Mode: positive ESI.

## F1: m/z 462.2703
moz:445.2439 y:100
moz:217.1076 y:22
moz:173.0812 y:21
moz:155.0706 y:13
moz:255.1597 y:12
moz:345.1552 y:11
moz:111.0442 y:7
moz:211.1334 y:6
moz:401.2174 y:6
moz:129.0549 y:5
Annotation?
Likely formula C22H36O9 ([M+NH4]+, ion C22H40NO9+). RT 3.6 min.
Annotated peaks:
445.2439 = C22H37O9+ (loss of NH3)
401.2174 = C20H33O8+ (loss of C2H7NO)
345.1552 = C16H25O8+
255.1597 = C14H23O4+
217.1076 = C10H17O5+
211.1334 = C12H19O3+
173.0812 = C8H13O4+
155.0706 = C8H11O3+
129.0549 = C6H9O3+
111.0442 = C6H7O2+

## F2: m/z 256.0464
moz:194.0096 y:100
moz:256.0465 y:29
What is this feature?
Likely formula C11H13NO2S2 ([M+H]+, ion C11H14NO2S2+). RT 3.7 min.
Annotated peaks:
256.0465 = C11H14NO2S2+ precursor
194.0096 = C9H8NS2+ (loss of C2H6O2)
Structure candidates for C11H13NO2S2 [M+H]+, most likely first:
2-[2-(1,3-benzothiazol-2-ylsulfanyl)ethoxy]ethanol, OCCOCCSc1nc2ccccc2s1 (0.48)
not listed (0.52)

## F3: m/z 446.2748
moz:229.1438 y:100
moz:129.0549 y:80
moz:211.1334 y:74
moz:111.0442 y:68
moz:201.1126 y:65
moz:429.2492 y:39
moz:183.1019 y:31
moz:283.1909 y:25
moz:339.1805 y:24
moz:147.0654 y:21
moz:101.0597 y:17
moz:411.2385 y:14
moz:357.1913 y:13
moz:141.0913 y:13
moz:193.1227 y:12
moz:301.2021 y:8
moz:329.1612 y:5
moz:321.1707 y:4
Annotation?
Likely formula C22H36O8 ([M+NH4]+, ion C22H40NO8+). RT 4.2 min.
Annotated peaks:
429.2492 = C22H37O8+ (loss of NH3)
411.2385 = C22H35O7+ (loss of H2O + NH3)
357.1913 = C18H29O7+ (loss of C4H11NO)
329.1612 = C16H25O7+
301.2021 = C16H29O5+
283.1909 = C16H27O4+
229.1438 = C12H21O4+
211.1334 = C12H19O3+
201.1126 = C10H17O4+
193.1227 = C12H17O2+
183.1019 = C10H15O3+
147.0654 = C6H11O4+
141.0913 = C8H13O2+
129.0549 = C6H9O3+
111.0442 = C6H7O2+
101.0597 = C5H9O2+
Structure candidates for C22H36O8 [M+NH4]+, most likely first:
O=C1CCCCC(=O)OCCCCOC(=O)CCCCC(=O)OCCCCCCO1 (in silico) (0.09)
CC1(C)COC(=O)CCCCC(=O)OCC(C)(C)COC(=O)CCCCC(=O)OC1 (0.04)
O=C1CCCCCCC(=O)OCCCCOC(=O)CCCCC(=O)OCCCCO1 (in silico) (0.03)
not listed (0.84)

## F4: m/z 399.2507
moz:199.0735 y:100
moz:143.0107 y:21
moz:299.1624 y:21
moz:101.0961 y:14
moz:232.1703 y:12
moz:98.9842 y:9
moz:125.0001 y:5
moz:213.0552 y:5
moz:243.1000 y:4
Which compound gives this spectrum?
Level 3: C18H39O7P | [M+H]+ | Tri(butoxyethyl)phosphate or isomer | CCCCOCCOP(=O)(OCCOCCCC)OCCOCCCC. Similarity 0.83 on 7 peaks. RT 6.1 min.
Annotated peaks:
299.1624 = C12H28O6P+
243.1000 = C8H20O6P+
199.0735 = C6H16O5P+
143.0107 = C2H8O5P+
125.0001 = C2H6O4P+
101.0961 = C6H13O+
98.9842 = H4O4P+

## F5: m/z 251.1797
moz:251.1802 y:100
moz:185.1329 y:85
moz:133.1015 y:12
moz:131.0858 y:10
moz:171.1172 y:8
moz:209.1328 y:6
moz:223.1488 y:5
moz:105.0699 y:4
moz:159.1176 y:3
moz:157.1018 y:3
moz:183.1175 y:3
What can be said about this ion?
The ion is C19H23+. RT 6.9 min.
Annotated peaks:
251.1802 = C19H23+ precursor
223.1488 = C17H19+ (loss of C2H4)
209.1328 = C16H17+ (loss of C3H6)
185.1329 = C14H17+ (loss of C5H6)
171.1172 = C13H15+ (loss of C6H8)
133.1015 = C10H13+
131.0858 = C10H11+
105.0699 = C8H9+

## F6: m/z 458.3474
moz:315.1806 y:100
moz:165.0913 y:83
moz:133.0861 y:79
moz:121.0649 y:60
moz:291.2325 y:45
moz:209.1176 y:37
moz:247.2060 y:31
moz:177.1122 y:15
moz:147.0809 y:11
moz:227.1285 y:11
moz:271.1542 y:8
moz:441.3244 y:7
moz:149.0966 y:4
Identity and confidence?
Likely formula C25H44O6 ([M+NH4]+, ion C25H48NO6+). Likely class: Benzene and substituted derivatives. RT 7.1 min.
Annotated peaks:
315.1806 = C16H27O6+
271.1542 = C14H23O5+
247.2060 = C17H27O+
227.1285 = C12H19O4+
209.1176 = C12H17O3+
165.0913 = C10H13O2+
149.0966 = C10H13O+
147.0809 = C10H11O+
121.0649 = C8H9O+
Structure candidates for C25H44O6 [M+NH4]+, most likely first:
CCCCCCC(C)(C)c1ccc(OCCOCCOCCOCCOCCO)cc1 (0.43)
CCCCCCCCCc1ccc(OCCOCCOCCOCCOCCO)cc1 (0.11)
CCCCCC(C)(CC)c1ccc(OCCOCCOCCOCCOCCO)cc1 (0.04)
CCC(C)CCC(CC)c1ccc(OCCOCCOCCOCCOCCO)cc1 (0.04)
not listed (0.38)

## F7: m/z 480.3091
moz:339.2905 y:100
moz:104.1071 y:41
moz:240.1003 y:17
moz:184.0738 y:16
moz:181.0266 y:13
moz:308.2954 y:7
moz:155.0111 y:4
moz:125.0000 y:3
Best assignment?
The ion is C23H47NO7P+. RT 8.2 min.
Annotated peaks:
339.2905 = C21H39O3+
308.2954 = C20H38NO+
240.1003 = C8H19NO5P+
184.0738 = C5H15NO4P+
181.0266 = C5H10O5P+
155.0111 = C3H8O5P+
104.1071 = C5H14NO+

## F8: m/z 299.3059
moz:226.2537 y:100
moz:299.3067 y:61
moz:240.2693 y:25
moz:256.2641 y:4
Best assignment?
Likely formula C18H38N2O ([M+H]+, ion C18H39N2O+). RT 8.3 min.
Annotated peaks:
299.3067 = C18H39N2O+ precursor
240.2693 = C16H34N+ (loss of C2H5NO)
226.2537 = C15H32N+ (loss of C3H7NO)

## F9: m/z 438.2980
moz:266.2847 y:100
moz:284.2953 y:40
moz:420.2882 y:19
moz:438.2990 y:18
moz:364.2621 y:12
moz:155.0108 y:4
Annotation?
Lipid LPE O-16:1 (C21H44NO6P, [M+H]+), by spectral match. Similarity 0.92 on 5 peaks. RT 8.6 min.
Annotated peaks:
438.2990 = C21H45NO6P+ precursor
420.2882 = C21H43NO5P+ (loss of H2O)
364.2621 = C18H39NO4P+ (loss of C3H6O2)
284.2953 = C18H38NO+
266.2847 = C18H36N+
155.0108 = C3H8O5P+

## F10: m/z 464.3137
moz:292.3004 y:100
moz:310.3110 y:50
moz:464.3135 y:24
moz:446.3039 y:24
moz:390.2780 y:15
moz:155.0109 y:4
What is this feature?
[M+H]+ of LPE O-18:2, C23H46NO6P. RT 8.8 min.
Annotated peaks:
464.3135 = C23H47NO6P+ precursor
446.3039 = C23H45NO5P+ (loss of H2O)
390.2780 = C20H41NO4P+ (loss of C3H6O2)
310.3110 = C20H40NO+
292.3004 = C20H38N+

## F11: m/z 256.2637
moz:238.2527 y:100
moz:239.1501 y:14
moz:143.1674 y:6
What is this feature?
The ion is C16H34NO+. RT 9.1 min.
Annotated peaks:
238.2527 = C16H32N+ (loss of H2O)

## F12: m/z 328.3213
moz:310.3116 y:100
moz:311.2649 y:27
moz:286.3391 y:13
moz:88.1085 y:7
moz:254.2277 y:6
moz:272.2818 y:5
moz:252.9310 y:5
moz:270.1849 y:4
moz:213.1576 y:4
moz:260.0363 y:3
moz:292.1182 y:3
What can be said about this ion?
The ion is C20H42NO2+. RT 9.1 min.
Annotated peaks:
310.3116 = C20H40NO+ (loss of H2O)

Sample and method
Source: Homo sapiens
MS platform: LTQ Orbitrap Velos
Study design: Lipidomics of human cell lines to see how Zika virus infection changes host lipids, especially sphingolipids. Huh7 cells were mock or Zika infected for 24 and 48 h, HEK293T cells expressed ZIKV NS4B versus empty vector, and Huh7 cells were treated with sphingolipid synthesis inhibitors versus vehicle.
Run details: genotype: empty vector control; material: cultured cells (lipid extract); method: positive ion mode lipidomics, LC-MS/MS; strain: HEK293T cell line
Title: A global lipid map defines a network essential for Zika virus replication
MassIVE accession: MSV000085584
